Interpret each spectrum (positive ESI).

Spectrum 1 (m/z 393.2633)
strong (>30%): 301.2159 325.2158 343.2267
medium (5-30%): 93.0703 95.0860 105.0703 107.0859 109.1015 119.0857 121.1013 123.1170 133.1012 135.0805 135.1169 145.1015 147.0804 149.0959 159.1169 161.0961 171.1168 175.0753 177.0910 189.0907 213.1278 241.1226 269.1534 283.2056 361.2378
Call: Tentative composition C23H37O5+. Estimated probability 0.87. Retention time: 8.4 min.
Peak formulas, by exact mass: 361.2378 C22H33O4+ (CH4O lost); 343.2267 C22H31O3+ (CH6O2 lost); 325.2158 C22H29O2+ (CH8O3 lost); 301.2159 C20H29O2+ (C3H8O3 lost); 283.2056 C20H27O+; 213.1278 C15H17O+; 189.0907 C12H13O2+; 177.0910 C11H13O2+; 175.0753 C11H11O2+; 171.1168 C13H15+; 161.0961 C11H13O+; 159.1169 C12H15+; 149.0959 C10H13O+; 147.0804 C10H11O+; 145.1015 C11H13+; 135.1169 C10H15+; 135.0805 C9H11O+; 123.1170 C9H15+; 121.1013 C9H13+; 119.0857 C9H11+; 109.1015 C8H13+; 107.0859 C8H11+; 105.0703 C8H9+; 95.0860 C7H11+; 93.0703 C7H9+

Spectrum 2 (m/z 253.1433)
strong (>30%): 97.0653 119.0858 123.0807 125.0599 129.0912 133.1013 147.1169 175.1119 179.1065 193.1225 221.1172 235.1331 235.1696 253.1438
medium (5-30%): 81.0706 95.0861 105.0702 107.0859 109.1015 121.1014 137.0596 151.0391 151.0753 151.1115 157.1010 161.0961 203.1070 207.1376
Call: The ion is C14H21O4+. Estimated probability 1.00. Retention time: 8.4 min.
Peak formulas, by exact mass: 253.1438 C14H21O4+ precursor; 235.1331 C14H19O3+ (H2O lost); 221.1172 C13H17O3+ (CH4O lost); 207.1376 C13H19O2+ (CH2O2 lost); 203.1070 C13H15O2+ (CH6O2 lost); 193.1225 C12H17O2+ (C2H4O2 lost); 179.1065 C11H15O2+ (C3H6O2 lost); 175.1119 C12H15O+ (C2H6O3 lost); 161.0961 C11H13O+ (C3H8O3 lost); 157.1010 C12H13+ (C2H8O4 lost); 151.1115 C10H15O+; 151.0753 C9H11O2+; 151.0391 C8H7O3+; 147.1169 C11H15+; 137.0596 C8H9O2+; 129.0912 C7H13O2+; 125.0599 C7H9O2+; 123.0807 C8H11O+; 121.1014 C9H13+; 119.0858 C9H11+; 109.1015 C8H13+; 107.0859 C8H11+; 105.0702 C8H9+; 97.0653 C6H9O+; 95.0861 C7H11+; 81.0706 C6H9+

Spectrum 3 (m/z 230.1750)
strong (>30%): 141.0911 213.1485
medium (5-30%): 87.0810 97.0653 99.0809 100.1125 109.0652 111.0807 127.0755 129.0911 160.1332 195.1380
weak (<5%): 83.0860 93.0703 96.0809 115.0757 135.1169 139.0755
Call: The ion is C12H24NO3+. Estimated probability 1.00. Retention time: 8.5 min.
Peak formulas, by exact mass: 213.1485 C12H21O3+ (NH3 lost); 195.1380 C12H19O2+ (H2O + NH3 lost); 160.1332 C8H18NO2+ (C4H6O lost); 141.0911 C8H13O2+ (C4H11NO lost); 129.0911 C7H13O2+; 127.0755 C7H11O2+; 115.0757 C6H11O2+; 111.0807 C7H11O+; 109.0652 C7H9O+; 99.0809 C6H11O+; 97.0653 C6H9O+; 87.0810 C5H11O+

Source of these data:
Source given for the study: environmental samples
Mass spectrometer: Q Exactive
Preparation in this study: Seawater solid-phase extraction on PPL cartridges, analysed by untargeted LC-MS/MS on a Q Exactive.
Extract: PPL solid-phase extraction
Material: coastal sea water DOM
Title: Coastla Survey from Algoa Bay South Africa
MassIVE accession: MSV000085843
